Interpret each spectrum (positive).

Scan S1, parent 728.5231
186.077;0.11
185.077;0.25
184.073;1.00 C5H15NO4P+
86.096;0.02
Assignment: PC 32:3, C40H74NO8P, [M+H]+; phosphatidylcholine by its class-specific fragments. tR 21.6 min.

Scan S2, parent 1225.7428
552.969;0.12
518.493;0.42 C34H64NO2+
414.144;0.11 C26H22O5+•
384.316;0.11
337.341;0.14
262.252;1.00 C18H32N+
204.085;0.17 C8H14NO5+
151.023;0.08 C4H7O6+
146.819;0.09
126.055;0.09 C6H8NO2+
104.108;0.05
Assignment: Composition C60H109N2O23+; not identified further. tR 21.6 min.

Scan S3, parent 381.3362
265.252;0.08 C18H33O+
149.132;0.07 C11H17+
135.117;0.09 C10H15+
129.054;0.28 C6H9O3+
123.117;0.06 C9H15+
121.101;0.16 C9H13+
111.116;0.06 C8H15+
111.044;0.97 C6H7O2+
109.101;0.19 C8H13+
107.085;0.06 C8H11+
101.059;1.00 C5H9O2+
97.101;0.15 C7H13+
95.085;0.31 C7H11+
85.101;0.08 C6H13+
83.085;0.19 C6H11+
83.049;0.22 C5H7O+
81.070;0.21 C6H9+
71.085;0.12 C5H11+
69.070;0.19 C5H9+
67.054;0.15 C5H7+
57.070;0.12 C4H9+
55.054;0.28 C4H7+
Assignment: Tentative composition C24H45O3+. tR 21.6 min.

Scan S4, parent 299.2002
281.051;0.18
234.921;0.03
187.075;1.00 C12H11O2+
169.064;0.08 C12H9O+
123.116;0.04 C9H15+
109.101;0.06 C8H13+
97.101;0.05 C7H13+
95.085;0.08 C7H11+
83.085;0.05 C6H11+
81.070;0.04 C6H9+
71.086;0.03
69.070;0.06 C5H9+
67.054;0.03
66.892;0.03
57.070;0.55 C4H9+
Assignment: Composition C20H27O2+; not identified further. tR 21.6 min.

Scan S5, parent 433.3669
433.363;0.20 C28H49O3+ (precursor)
191.107;0.13 C12H15O2+
177.091;0.12 C11H13O2+
169.075;0.13
168.073;0.24
167.070;1.00 C9H11O3+
166.094;0.07
165.091;0.09 C10H13O2+
151.075;0.44 C9H11O2+
149.023;0.23
135.080;0.09 C9H11O+
125.132;0.06 C9H17+
120.089;0.12
119.085;0.25 C9H11+
111.117;0.29 C8H15+
97.101;0.38 C7H13+
85.101;0.24 C6H13+
83.085;0.30 C6H11+
81.070;0.07 C6H9+
71.085;0.35 C5H11+
69.070;0.28 C5H9+
57.070;0.28 C4H9+
Assignment: Tentative composition C28H49O3+. Another ion of the same compound would help confirm this. tR 21.7 min.

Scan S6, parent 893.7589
429.373;1.00 C29H49O2+
344.828;0.04
291.780;0.05
274.344;0.04
219.137;0.06 C14H19O2+
205.122;0.05 C13H17O2+
191.106;0.05 C12H15O2+
175.112;0.04 C12H15O+
165.091;0.41 C10H13O2+
163.111;0.09 C11H15O+
Assignment: Composition C58H101O6+; not identified further. Likely class: Prenol lipids. tR 21.7 min.

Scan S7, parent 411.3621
411.362;0.99 C29H47O+ (precursor)
229.158;0.17 C16H21O+
215.143;0.48 C15H19O+
203.143;0.10 C14H19O+
201.127;0.68 C14H17O+
189.127;0.28 C13H17O+
187.112;0.45 C13H15O+
175.112;1.00 C12H15O+
173.132;0.14 C13H17+
173.096;0.09 C12H13O+
163.112;0.19 C11H15O+
161.096;0.10 C11H13O+
159.117;0.14 C12H15+
149.096;0.36 C10H13O+
97.101;0.13 C7H13+
95.086;0.09 C7H11+
85.101;0.18 C6H13+
83.086;0.13 C6H11+
81.070;0.07 C6H9+
71.086;0.28 C5H11+
69.070;0.10 C5H9+
57.070;0.25 C4H9+
Assignment: Tentative composition C29H47O+. tR 21.7 min.

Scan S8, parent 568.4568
568.456;0.24 C33H62NO6+ (precursor)
436.871;0.04
394.368;0.04 C25H48NO2+
368.404;0.06
368.352;1.00 C23H46NO2+
341.306;0.05
311.294;0.16 C20H39O2+
184.073;0.08
123.116;0.25 C9H15+
115.066;0.02
102.091;0.04 C5H12NO+
81.070;0.03
Assignment: Composition C33H62NO6+; not identified further. Likely class: Fatty Acyls. tR 21.7 min.

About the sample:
Source: Homo sapiens
Acquired on: Orbitrap Eclipse
Sample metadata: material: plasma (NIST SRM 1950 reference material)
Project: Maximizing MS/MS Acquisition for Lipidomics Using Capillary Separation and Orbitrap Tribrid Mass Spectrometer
Keywords: lipidomics, nanoLC, tribrid instrument
